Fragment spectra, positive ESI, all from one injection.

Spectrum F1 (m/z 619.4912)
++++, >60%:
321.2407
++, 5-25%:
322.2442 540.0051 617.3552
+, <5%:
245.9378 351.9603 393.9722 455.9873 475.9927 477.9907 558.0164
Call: Composition C36H68NaO6+; not identified further. (p = 0.90). It comes off at 403 s.
Annotated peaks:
m/z 321.2407 C18H34NaO3+

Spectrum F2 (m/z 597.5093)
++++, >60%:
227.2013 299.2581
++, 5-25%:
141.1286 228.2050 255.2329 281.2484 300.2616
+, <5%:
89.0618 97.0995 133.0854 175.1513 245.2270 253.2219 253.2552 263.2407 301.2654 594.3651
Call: Ion formula probably C36H69O6+. (p = 0.81). It comes off at 403 s.
Annotated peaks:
m/z 299.2581 C18H35O3+
m/z 281.2484 C18H33O2+
m/z 255.2329 C16H31O2+
m/z 227.2013 C14H27O2+
m/z 141.1286 C9H17O+

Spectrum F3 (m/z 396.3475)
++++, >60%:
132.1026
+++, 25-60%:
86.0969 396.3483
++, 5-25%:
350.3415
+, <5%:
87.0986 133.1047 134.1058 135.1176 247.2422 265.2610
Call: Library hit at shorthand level: FA 18:1 amide of leucine | C24H45NO3 | [M+H]+. Class: N-acyl amide. It comes off at 461 s.
Annotated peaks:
m/z 396.3483 C24H46NO3+ (precursor)
m/z 350.3415 C23H44NO+ (loss of CH2O2)
m/z 247.2422 C18H31+
m/z 135.1176 C10H15+
m/z 132.1026 C6H14NO2+
m/z 86.0969 C5H12N+

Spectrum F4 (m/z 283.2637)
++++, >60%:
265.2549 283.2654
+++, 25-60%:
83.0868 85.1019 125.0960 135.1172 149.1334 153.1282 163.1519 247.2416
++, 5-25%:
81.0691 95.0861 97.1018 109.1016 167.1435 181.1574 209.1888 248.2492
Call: Composition C18H35O2+; not identified further. Class: Fatty Acyls. (p = 1.00). It comes off at 463 s.
Annotated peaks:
m/z 283.2654 C18H35O2+ (precursor)
m/z 265.2549 C18H33O+ (loss of H2O)
m/z 247.2416 C18H31+ (loss of 2 H2O)
m/z 167.1435 C11H19O+
m/z 153.1282 C10H17O+
m/z 149.1334 C11H17+
m/z 135.1172 C10H15+
m/z 125.0960 C8H13O+
m/z 109.1016 C8H13+
m/z 97.1018 C7H13+
m/z 95.0861 C7H11+
m/z 85.1019 C6H13+
m/z 83.0868 C6H11+
m/z 81.0691 C6H9+

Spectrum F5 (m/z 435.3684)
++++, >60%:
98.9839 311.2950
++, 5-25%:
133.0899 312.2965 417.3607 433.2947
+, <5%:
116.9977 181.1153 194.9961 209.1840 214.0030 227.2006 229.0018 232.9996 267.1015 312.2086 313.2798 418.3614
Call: Not annotated. It comes off at 494 s.

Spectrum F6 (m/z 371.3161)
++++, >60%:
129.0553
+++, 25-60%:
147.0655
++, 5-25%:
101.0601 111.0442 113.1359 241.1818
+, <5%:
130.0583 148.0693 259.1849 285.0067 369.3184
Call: [M+H]+ of C22H42O4. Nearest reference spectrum Di(2-ethylhexyl) adipate, CCCCC(CC)COC(=O)CCCCC(=O)OCC(CC)CCCC; the fit is partial, so an isomer is as likely. It comes off at 501 s.
Annotated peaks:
m/z 241.1818 C14H25O3+
m/z 147.0655 C6H11O4+
m/z 129.0553 C6H9O3+
m/z 111.0442 C6H7O2+
m/z 101.0601 C5H9O2+

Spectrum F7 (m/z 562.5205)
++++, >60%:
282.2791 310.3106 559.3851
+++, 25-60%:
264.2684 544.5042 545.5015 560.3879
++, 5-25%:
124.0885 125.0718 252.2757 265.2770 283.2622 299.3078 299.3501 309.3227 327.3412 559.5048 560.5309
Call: [M+H]+ of Cer 18:1;O2/18:2, C36H67NO3 (rule-based lipid annotation). Double-bond positions are not determined. It comes off at 569 s.
Annotated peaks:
m/z 310.3106 C20H40NO+
m/z 282.2791 C18H36NO+
m/z 264.2684 C18H34N+

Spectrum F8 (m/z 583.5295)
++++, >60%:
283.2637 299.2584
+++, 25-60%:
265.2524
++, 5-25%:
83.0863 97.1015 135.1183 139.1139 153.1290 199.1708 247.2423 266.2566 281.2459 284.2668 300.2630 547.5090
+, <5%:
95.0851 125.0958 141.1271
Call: Ion C36H71O5+, likely [M+H]+ of C36H70O5; structure open. Class: Fatty Acyls. (p = 0.95). It comes off at 572 s.
Candidates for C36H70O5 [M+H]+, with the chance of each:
12-(12-hydroxyoctadecanoyloxy)octadecanoic acid, CCCCCCC(O)CCCCCCCCCCC(=O)OC(CCCCCC)CCCCCCCCCCC(=O)O (0.13)
12-(7-hydroxyoctadecanoyloxy)octadecanoic acid, CCCCCCCCCCCC(O)CCCCCC(=O)OC(CCCCCC)CCCCCCCCCCC(=O)O (0.06)
other (0.81)
Annotated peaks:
m/z 547.5090 C36H67O3+ (loss of 2 H2O)
m/z 299.2584 C18H35O3+
m/z 283.2637 C18H35O2+
m/z 265.2524 C18H33O+
m/z 247.2423 C18H31+
m/z 199.1708 C12H23O2+
m/z 153.1290 C10H17O+
m/z 141.1271 C9H17O+
m/z 135.1183 C10H15+
m/z 125.0958 C8H13O+
m/z 97.1015 C7H13+
m/z 95.0851 C7H11+
m/z 83.0863 C6H11+

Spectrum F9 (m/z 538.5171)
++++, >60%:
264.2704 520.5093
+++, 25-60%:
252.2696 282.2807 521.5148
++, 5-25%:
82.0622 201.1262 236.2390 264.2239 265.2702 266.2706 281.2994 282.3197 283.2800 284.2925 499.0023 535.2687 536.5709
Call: ceramide; Cer 18:1;O2/16:0; C34H67NO3; [M+H]+. It comes off at 593 s.
Annotated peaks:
m/z 520.5093 C34H66NO2+ (loss of H2O)
m/z 282.2807 C18H36NO+
m/z 264.2704 C18H34N+
m/z 252.2696 C17H34N+
m/z 236.2390 C16H30N+

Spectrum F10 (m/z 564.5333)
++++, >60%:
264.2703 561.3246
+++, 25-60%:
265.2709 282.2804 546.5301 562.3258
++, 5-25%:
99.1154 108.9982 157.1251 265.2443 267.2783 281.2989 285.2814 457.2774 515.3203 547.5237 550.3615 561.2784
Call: ceramide; Cer 18:1;O2/18:1; C36H69NO3; [M+H]+. It comes off at 598 s.
Annotated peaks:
m/z 546.5301 C36H68NO2+ (loss of H2O)
m/z 285.2814 C18H37O2+
m/z 282.2804 C18H36NO+
m/z 264.2703 C18H34N+

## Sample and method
Species: Homo sapiens
MS platform: maXis impact HD
Study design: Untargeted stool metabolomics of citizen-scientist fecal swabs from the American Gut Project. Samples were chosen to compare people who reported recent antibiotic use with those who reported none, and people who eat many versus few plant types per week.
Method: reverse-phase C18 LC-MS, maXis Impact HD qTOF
Material: stool (fecal swab)
Extract: 90% ethanol-water
Data set: American Gut Phase 1 - Metabolomics
Accession: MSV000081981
